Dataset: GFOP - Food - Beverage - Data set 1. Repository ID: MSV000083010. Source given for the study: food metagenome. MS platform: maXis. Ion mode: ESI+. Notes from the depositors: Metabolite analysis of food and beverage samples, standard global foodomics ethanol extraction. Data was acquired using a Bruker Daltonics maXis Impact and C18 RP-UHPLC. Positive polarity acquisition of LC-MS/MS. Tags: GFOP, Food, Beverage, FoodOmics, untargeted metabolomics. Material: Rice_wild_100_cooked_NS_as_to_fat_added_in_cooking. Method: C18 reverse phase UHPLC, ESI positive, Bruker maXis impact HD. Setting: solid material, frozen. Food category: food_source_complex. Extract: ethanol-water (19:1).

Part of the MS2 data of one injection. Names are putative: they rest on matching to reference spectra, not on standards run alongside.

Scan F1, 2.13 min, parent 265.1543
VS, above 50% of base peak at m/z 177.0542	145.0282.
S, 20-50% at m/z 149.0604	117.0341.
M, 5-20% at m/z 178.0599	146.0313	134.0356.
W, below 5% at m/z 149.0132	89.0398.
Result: Putatively Feruloylputrescine (C14H20N2O3, [M+H]+): COc1cc(C=CC(=O)NCCCCN)ccc1O.
Annotated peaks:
117.0341 = C8H5O+ loss of C6H16N2O2
145.0282 = C9H5O2+ loss of C5H16N2O
149.0604 = C9H9O2+ loss of C5H12N2O
177.0542 = C10H9O3+ feruloyl acylium

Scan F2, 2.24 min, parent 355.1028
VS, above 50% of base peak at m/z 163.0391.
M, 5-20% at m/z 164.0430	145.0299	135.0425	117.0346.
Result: Ion formula C16H19O9+; adduct and structure open. This ion alone may not settle the call. (p = 0.96).
Annotated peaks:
163.0391 = C9H7O3+ loss of C7H12O6

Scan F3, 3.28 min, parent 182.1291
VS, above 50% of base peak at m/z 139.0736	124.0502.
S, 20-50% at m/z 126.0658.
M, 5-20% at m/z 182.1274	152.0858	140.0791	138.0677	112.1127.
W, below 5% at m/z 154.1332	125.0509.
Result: C9H16N3O+; most likely C9H15N3O as [M+H]+. No structure assigned. (p = 0.98).
Annotated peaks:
112.1127 = C7H14N+ loss of C2H2N2O
124.0502 = C5H6N3O+ loss of C4H10
126.0658 = C5H8N3O+ loss of C4H8
139.0736 = C6H9N3O+•
154.1332 = C8H16N3+ loss of CO
182.1274 = precursor

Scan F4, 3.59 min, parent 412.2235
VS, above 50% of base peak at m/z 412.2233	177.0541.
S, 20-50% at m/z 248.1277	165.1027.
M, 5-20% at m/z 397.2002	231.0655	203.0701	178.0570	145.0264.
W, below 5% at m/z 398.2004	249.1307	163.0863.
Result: Ion formula C23H30N3O4+; adduct and structure open. (p = 0.91).
Annotated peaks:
165.1027 = C9H13N2O+
177.0541 = C10H9O3+
203.0701 = C12H11O3+
231.0655 = C13H11O4+ loss of C10H19N3
248.1277 = C14H18NO3+ loss of C9H12N2O
397.2002 = C22H27N3O4+•
412.2233 = precursor

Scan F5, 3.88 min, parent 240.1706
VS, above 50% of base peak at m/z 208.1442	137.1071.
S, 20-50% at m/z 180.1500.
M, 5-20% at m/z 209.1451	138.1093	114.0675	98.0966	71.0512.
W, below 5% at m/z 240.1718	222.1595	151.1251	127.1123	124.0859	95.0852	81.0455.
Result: C12H22N3O2+; most likely C12H21N3O2 as [M+H]+. No structure assigned. (p = 0.97).
Annotated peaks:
98.0966 = C6H12N+ loss of C6H10N2O2
137.1071 = C8H13N2+ loss of C4H9NO2
180.1500 = C10H18N3+ loss of C2H4O2
208.1442 = C11H18N3O+ loss of CH4O
222.1595 = C12H20N3O+ loss of H2O
240.1718 = precursor

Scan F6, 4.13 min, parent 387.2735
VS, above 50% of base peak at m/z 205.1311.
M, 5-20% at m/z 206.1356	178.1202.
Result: Ion formula C20H36N4NaO2+; adduct and structure open. (p = 0.98).
Annotated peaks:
178.1202 = C9H17NNaO+
205.1311 = C10H18N2NaO+ loss of C10H18N2O

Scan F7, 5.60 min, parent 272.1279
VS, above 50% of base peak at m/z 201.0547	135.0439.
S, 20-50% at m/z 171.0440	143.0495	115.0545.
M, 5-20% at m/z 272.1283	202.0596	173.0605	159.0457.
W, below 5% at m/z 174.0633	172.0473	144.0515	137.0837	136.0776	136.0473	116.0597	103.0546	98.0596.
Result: Putatively Piperyline (C16H17NO3, [M+H]+): O=C(C=CC=Cc1ccc2c(c1)OCO2)N1CCCC1.
Annotated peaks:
98.0596 = C5H8NO+ loss of C11H10O2
103.0546 = C8H7+ loss of C8H11NO3
115.0545 = C9H7+ loss of C7H11NO3
135.0439 = C8H7O2+ loss of C8H11NO
143.0495 = C10H7O+ loss of C6H11NO2
171.0440 = C11H7O2+ loss of C5H11NO
173.0605 = C11H9O2+ loss of C5H9NO
201.0547 = C12H9O3+ loss of C4H9N
272.1283 = precursor

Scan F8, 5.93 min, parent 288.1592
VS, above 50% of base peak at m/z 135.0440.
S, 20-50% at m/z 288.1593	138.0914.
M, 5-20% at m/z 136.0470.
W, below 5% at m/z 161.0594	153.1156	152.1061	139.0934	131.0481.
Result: [M+H]+ of Piperanine (C17H21NO3); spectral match. N1(C(=O)C=CCCc2ccc3c(c2)OCO3)CCCCC1. (Organoheterocyclic compounds / Benzodioxoles).
Annotated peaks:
135.0440 = C8H7O2+ methylenedioxybenzyl or methoxybenzoyl
138.0914 = C8H12NO+ loss of C9H10O2
152.1061 = C9H14NO+ loss of C8H8O2
161.0594 = C10H9O2+ loss of C7H13NO
288.1593 = precursor

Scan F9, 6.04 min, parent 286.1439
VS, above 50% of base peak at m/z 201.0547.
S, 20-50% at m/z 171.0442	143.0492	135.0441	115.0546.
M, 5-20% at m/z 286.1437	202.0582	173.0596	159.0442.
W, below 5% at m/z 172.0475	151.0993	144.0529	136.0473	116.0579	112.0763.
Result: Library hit: Piperine; C17H19NO3; [M+H]+; O=C(C=CC=Cc1ccc2c(c1)OCO2)N1CCCCC1. Belongs to Alkaloids and derivatives.
Annotated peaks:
112.0763 = C6H10NO+ loss of C11H10O2
115.0546 = C9H7+ loss of C8H13NO3
135.0441 = C8H7O2+ loss of C9H13NO
143.0492 = C10H7O+ loss of C7H13NO2
159.0442 = C10H7O2+ loss of C7H13NO
171.0442 = C11H7O2+ loss of C6H13NO
173.0596 = C11H9O2+ loss of C6H11NO
201.0547 = C12H9O3+ loss of C5H11N
286.1437 = precursor

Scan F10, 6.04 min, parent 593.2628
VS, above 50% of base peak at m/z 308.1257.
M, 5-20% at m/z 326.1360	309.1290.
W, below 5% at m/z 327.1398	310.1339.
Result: Ion formula C34H38N2NaO6+; adduct and structure open. (p = 0.96).
Annotated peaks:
308.1257 = C17H19NNaO3+
326.1360 = C17H21NNaO4+

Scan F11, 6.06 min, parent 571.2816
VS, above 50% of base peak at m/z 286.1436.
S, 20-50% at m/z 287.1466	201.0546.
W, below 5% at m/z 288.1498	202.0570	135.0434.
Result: Ion formula C34H39N2O6+; adduct and structure open. Likely class: Benzodioxoles. (p = 1.00).
Annotated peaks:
201.0546 = C12H9O3+
286.1436 = C17H20NO3+

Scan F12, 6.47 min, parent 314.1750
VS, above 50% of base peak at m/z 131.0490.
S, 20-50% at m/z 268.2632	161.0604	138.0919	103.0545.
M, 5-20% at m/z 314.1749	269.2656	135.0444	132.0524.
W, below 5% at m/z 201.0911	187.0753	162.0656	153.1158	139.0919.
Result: Ion formula C19H24NO3+; adduct and structure open. Likely class: Benzodioxoles. (p = 1.00).
Annotated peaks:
103.0545 = C8H7+
131.0490 = C9H7O+ loss of C10H17NO2
135.0444 = C8H7O2+ loss of C11H17NO
138.0919 = C8H12NO+ loss of C11H12O2
161.0604 = C10H9O2+ loss of C9H15NO
201.0911 = C13H13O2+ loss of C6H11NO
314.1749 = precursor

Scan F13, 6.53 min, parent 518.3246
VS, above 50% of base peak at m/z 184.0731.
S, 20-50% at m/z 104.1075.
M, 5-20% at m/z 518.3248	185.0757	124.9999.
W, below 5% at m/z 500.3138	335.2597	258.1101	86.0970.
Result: Lipid: LPC 18:3 (C26H48NO7P, [M+H]+). Double-bond position and branching are not determined.
Annotated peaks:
86.0970 = C5H12N+
104.1075 = C5H14NO+
124.9999 = C2H6O4P+
184.0731 = C5H15NO4P+
518.3248 = precursor

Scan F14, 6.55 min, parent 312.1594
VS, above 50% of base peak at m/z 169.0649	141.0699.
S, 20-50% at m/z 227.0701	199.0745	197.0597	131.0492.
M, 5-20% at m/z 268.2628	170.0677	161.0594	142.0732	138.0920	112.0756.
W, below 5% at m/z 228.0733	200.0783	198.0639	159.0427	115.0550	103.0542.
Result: Ion formula C19H22NO3+; adduct and structure open. Likely class: Benzodioxoles. (p = 1.00).
Annotated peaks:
103.0542 = C8H7+
112.0756 = C6H10NO+
131.0492 = C9H7O+ loss of C10H15NO2
138.0920 = C8H12NO+ loss of C11H10O2
141.0699 = C11H9+ loss of C8H13NO3
161.0594 = C10H9O2+ loss of C9H13NO
169.0649 = C12H9O+ loss of C7H13NO2
197.0597 = C13H9O2+ loss of C6H13NO
199.0745 = C13H11O2+ loss of C6H11NO
227.0701 = C14H11O3+ loss of C5H11N

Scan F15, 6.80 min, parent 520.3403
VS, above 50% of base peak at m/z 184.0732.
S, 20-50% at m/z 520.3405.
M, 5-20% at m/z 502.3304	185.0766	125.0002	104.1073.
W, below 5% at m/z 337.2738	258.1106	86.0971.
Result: LPC 18:2, C26H50NO7P, [M+H]+; lysophosphatidylcholine by its class-specific fragments.
Annotated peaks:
104.1073 = C5H14NO+
125.0002 = C2H6O4P+
184.0732 = C5H15NO4P+
502.3304 = C26H49NO6P+ loss of H2O
520.3405 = precursor

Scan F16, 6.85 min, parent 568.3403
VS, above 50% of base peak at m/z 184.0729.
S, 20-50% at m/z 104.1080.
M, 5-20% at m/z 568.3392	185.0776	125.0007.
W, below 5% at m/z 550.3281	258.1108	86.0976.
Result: Level 3: LPC 22:6 | C30H50NO7P | [M+H]+. Double-bond position and branching are not determined.
Annotated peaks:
104.1080 = C5H14NO+
125.0007 = C2H6O4P+
184.0729 = C5H15NO4P+
258.1108 = C8H21NO6P+
568.3392 = precursor

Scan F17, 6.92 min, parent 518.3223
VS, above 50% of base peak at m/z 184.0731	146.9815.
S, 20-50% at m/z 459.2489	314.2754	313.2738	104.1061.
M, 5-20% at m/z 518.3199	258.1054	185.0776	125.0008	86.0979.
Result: Ion formula C24H50NNaO7P+; adduct and structure open. Likely class: Glycerophospholipids. (p = 1.00).
Annotated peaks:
104.1061 = C5H14NO+
146.9815 = C2H5NaO4P+
313.2738 = C19H37O3+
459.2489 = C21H41NaO7P+ loss of C3H9N
518.3199 = precursor

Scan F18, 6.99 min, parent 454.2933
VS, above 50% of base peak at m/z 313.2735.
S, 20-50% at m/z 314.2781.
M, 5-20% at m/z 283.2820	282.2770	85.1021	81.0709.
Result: LPE 16:0, C21H44NO7P, [M+H]+; lysophosphatidylethanolamine by its class-specific fragments.
Annotated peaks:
81.0709 = C6H9+
85.1021 = C6H13+
313.2735 = C19H37O3+ loss of C2H8NO4P

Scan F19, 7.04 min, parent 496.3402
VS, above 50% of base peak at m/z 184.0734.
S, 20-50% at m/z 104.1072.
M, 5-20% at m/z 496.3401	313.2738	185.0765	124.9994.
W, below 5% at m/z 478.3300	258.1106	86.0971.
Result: lysophosphatidylcholine; LPC 16:0; C24H50NO7P; [M+H]+. The spectrum gives chain length, not branching or attachment site.
Annotated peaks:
86.0971 = C5H12N+
104.1072 = C5H14NO+
124.9994 = C2H6O4P+
184.0734 = C5H15NO4P+
313.2738 = C19H37O3+ loss of C5H14NO4P
496.3401 = precursor

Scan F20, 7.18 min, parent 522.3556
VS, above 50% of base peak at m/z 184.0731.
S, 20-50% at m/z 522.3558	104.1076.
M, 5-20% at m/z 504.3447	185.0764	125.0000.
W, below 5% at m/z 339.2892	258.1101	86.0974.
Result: Lipid: LPC 18:1 (C26H52NO7P, [M+H]+).
Annotated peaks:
104.1076 = C5H14NO+
125.0000 = C2H6O4P+
184.0731 = C5H15NO4P+
339.2892 = C21H39O3+ loss of C5H14NO4P
504.3447 = C26H51NO6P+ loss of H2O
522.3558 = precursor

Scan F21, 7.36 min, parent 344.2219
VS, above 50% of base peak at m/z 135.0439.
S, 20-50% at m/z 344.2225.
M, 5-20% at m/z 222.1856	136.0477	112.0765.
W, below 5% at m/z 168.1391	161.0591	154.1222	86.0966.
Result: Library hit: Piperolein B; C21H29NO3; [M+H]+; C(=O)(CCCCCCC=Cc1ccc2c(c1)OCO2)N1CCCCC1. A positional isomer or stereoisomer could give the same spectrum.
Annotated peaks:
86.0966 = C5H12N+
112.0765 = C6H10NO+
135.0439 = C8H7O2+
154.1222 = C9H16NO+ loss of C12H14O2
222.1856 = C14H24NO+ loss of C7H6O2
344.2225 = precursor

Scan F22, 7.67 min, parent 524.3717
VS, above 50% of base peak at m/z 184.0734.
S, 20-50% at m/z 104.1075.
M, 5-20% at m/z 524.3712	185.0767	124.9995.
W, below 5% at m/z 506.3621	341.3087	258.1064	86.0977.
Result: lysophosphatidylcholine; LPC 18:0; C26H54NO7P; [M+H]+.
Annotated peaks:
104.1075 = C5H14NO+
124.9995 = C2H6O4P+
184.0734 = C5H15NO4P+
506.3621 = C26H53NO6P+ loss of H2O
524.3712 = precursor

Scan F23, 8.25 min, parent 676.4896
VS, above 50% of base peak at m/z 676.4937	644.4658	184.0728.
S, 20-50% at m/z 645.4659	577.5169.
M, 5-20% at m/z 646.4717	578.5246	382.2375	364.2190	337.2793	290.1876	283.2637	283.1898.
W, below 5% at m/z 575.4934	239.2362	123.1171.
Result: Level 3: PC 28:1 | C36H70NO8P | [M+H]+. Only the total of carbons and double bonds is known.
Annotated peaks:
123.1171 = C9H15+
184.0728 = C5H15NO4P+
239.2362 = C16H31O+
283.1898 = C16H27O4+
283.2637 = C18H35O2+
290.1876 = C14H29NO3P+
644.4658 = C35H67NO7P+ loss of CH4O
676.4937 = precursor

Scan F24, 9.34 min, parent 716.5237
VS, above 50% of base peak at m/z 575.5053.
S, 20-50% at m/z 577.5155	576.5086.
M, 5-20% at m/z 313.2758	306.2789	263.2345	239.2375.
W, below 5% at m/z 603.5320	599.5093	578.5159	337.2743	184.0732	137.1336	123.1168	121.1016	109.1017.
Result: PE 34:2, C39H74NO8P, [M+H]+; phosphatidylethanolamine by its class-specific fragments. Sum composition; the individual chains are not resolved.
Annotated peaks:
123.1168 = C9H15+
239.2375 = C16H31O+
306.2789 = C20H36NO+
575.5053 = C37H67O4+ loss of C2H8NO4P

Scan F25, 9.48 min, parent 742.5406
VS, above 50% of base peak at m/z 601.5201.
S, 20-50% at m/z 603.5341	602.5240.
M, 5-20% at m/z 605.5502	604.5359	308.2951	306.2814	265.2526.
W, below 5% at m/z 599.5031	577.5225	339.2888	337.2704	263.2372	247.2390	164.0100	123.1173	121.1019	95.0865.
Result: Lipid: PE 36:3 (C41H76NO8P, [M+H]+).
Annotated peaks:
265.2526 = C18H33O+
308.2951 = C20H38NO+
601.5201 = C39H69O4+ loss of C2H8NO4P
603.5341 = C39H71O4+ loss of C2H6NO4P
605.5502 = C39H73O4+ loss of C2H4NO4P

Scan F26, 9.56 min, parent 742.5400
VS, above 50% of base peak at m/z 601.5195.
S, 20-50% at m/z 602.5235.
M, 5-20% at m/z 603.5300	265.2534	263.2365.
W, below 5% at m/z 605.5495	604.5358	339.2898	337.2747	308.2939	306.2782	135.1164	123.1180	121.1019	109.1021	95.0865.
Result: phosphatidylethanolamine; PE 36:3; C41H76NO8P; [M+H]+.
Annotated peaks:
263.2365 = C18H31O+
265.2534 = C18H33O+
306.2782 = C20H36NO+
308.2939 = C20H38NO+
601.5195 = C39H69O4+ loss of C2H8NO4P

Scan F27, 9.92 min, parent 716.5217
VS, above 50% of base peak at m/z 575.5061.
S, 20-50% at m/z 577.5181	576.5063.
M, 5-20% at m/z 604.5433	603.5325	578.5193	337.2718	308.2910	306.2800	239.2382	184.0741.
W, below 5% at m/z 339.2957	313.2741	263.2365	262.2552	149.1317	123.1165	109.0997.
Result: Ion formula C39H75NO8P+; adduct and structure open. (p = 1.00).
Annotated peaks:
123.1165 = C9H15+
149.1317 = C11H17+
184.0741 = C5H15NO4P+
263.2365 = C18H31O+
306.2800 = C20H36NO+
575.5061 = C37H67O4+ loss of C2H8NO4P
577.5181 = C37H69O4+ loss of C2H6NO4P

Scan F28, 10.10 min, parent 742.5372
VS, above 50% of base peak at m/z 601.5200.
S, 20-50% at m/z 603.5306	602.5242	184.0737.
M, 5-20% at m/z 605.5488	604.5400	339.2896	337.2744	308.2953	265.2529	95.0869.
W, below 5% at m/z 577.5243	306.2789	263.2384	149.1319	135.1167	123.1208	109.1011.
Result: Ion formula C41H77NO8P+; adduct and structure open. (p = 0.99).
Annotated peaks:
135.1167 = C10H15+
184.0737 = C5H15NO4P+
265.2529 = C18H33O+
308.2953 = C20H38NO+
337.2744 = C21H37O3+
339.2896 = C21H39O3+
601.5200 = C39H69O4+ loss of C2H8NO4P
605.5488 = C39H73O4+ loss of C2H4NO4P

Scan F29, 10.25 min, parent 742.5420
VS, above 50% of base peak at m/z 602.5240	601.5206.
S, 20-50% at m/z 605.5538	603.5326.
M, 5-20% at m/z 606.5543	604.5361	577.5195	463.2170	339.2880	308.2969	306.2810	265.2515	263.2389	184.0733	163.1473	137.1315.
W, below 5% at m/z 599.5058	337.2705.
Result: Ion formula C41H77NO8P+; adduct and structure open. Likely class: Glycerophospholipids. (p = 0.99).
Annotated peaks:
163.1473 = C12H19+
184.0733 = C5H15NO4P+
577.5195 = C37H69O4+ loss of C4H8NO4P
599.5058 = C39H67O4+ loss of C2H10NO4P
601.5206 = C39H69O4+ loss of C2H8NO4P
603.5326 = C39H71O4+ loss of C2H6NO4P
